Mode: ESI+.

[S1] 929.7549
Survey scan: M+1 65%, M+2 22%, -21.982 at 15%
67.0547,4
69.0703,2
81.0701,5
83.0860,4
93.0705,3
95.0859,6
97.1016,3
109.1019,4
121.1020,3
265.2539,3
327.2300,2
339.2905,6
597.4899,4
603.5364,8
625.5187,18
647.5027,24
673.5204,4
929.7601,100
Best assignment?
Ion C59H102NaO6+, likely [M+Na]+ of C59H102O6; structure open. Retention 1236 s. Energy setting: 27.5.

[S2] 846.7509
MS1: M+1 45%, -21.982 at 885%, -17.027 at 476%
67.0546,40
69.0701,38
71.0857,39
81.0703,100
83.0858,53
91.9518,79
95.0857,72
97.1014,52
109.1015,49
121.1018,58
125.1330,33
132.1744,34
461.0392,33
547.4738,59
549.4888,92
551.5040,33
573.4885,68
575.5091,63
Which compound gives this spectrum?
Ion C53H100NO6+, likely [M+NH4]+ of C53H96O6; structure open. Retention 1243 s. Energy setting: 27.5.

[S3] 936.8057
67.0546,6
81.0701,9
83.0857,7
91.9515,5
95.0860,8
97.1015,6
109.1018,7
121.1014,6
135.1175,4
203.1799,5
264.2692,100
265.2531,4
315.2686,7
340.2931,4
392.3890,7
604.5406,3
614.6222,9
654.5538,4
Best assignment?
Composition C58H107NNaO6+; not identified further. This ion alone may not settle the call. Retention 1256 s. Energy setting: 27.5.

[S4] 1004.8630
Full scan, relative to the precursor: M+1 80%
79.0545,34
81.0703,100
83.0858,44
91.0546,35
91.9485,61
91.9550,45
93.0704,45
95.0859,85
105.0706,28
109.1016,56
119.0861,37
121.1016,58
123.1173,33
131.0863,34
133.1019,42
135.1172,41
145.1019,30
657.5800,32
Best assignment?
Ion C65H114NO6+, likely [M+NH4]+ of C65H110O6; structure open. Class: Glycerolipids. Retention 1266 s. Energy setting: 27.5.

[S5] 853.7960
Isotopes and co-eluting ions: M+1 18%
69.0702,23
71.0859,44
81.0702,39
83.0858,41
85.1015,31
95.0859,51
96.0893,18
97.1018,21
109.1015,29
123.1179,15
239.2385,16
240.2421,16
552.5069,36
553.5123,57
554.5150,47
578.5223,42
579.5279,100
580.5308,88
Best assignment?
Composition C52H105N2O6+; not identified further. This ion alone may not settle the call. Retention 1270 s. Energy setting: 27.5.

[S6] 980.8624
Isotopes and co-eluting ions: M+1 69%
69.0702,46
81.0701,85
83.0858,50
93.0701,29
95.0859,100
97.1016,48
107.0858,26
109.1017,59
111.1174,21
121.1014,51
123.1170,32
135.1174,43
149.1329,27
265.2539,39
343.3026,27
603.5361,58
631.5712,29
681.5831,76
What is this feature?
Composition C63H114NO6+; not identified further. Class: Glycerolipids. Retention 1272 s. Energy setting: 27.5.

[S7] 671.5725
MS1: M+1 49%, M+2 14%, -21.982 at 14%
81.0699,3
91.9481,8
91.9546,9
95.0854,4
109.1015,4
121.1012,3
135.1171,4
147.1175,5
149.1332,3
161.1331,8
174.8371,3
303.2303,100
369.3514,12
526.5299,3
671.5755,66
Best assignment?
Composition C45H76NaO2+; not identified further. Class: Steroids and steroid derivatives. Retention 1291 s. Energy setting: 27.5.

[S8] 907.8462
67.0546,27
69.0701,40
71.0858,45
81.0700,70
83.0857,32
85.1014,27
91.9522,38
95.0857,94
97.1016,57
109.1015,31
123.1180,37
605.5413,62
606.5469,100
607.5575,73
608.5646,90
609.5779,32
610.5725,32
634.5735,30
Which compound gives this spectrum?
Composition C56H111N2O6+; not identified further. This ion alone may not settle the call. Retention 1292 s. Energy setting: 27.5.

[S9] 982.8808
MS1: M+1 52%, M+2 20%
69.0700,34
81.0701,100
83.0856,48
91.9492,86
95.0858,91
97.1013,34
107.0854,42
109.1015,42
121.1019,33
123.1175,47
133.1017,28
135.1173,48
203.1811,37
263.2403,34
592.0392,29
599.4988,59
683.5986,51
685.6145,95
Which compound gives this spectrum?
Composition C63H116NO6+; not identified further. Class: Glycerolipids. Retention 1294 s. Energy setting: 27.5.

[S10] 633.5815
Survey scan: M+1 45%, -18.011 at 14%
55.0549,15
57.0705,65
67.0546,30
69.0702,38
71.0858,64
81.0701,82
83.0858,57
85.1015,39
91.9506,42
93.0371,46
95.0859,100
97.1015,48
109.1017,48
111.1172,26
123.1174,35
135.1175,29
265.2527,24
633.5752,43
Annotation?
Ion formula probably C41H77O4+. Retention 1303 s. Energy setting: 27.5.

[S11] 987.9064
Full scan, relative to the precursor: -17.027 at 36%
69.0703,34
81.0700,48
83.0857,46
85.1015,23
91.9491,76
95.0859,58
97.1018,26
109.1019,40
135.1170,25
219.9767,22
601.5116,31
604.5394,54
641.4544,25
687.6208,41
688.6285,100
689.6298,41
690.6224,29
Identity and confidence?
Composition C62H119N2O6+; not identified further. This ion alone may not settle the call. Retention 1311 s. Energy setting: 27.5.

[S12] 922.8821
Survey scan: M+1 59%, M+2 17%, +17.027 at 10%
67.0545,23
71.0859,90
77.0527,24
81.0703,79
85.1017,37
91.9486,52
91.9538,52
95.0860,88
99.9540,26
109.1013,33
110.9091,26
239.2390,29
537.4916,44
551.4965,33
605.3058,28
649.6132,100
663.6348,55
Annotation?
Composition C58H116NO6+; not identified further. Retention 1333 s. Energy setting: 27.5.

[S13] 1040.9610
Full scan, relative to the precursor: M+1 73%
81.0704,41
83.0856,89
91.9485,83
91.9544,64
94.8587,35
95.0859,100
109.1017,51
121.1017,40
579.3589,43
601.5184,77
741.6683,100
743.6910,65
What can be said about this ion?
Composition C67H126NO6+; not identified further. Class: Glycerolipids. Retention 1334 s. Energy setting: 27.5.

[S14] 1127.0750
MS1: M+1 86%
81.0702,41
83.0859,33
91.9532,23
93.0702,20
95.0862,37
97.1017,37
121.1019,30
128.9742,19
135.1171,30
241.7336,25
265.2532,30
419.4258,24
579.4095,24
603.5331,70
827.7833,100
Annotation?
Ion C73H140NO6+, likely [M+NH4]+ of C73H136O6; structure open. Retention 1403 s. Energy setting: 27.5.

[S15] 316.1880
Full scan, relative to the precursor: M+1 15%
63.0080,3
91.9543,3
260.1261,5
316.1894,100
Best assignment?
Composition C17H27NNaO3+; not identified further. Retention 1816 s. Energy setting: 27.5.

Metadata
Species: Mus musculus
MS platform: Thermo Q Exactive Orbitrap
Medium: high-fat diet
Treatment: dimethyl fumarate
Material: blood plasma
Sample: diet: HFD; chromatography: Reversed phase; Thermo Acclaim C30 (150 x 2.1mm,3um); sample source: Plasma
Data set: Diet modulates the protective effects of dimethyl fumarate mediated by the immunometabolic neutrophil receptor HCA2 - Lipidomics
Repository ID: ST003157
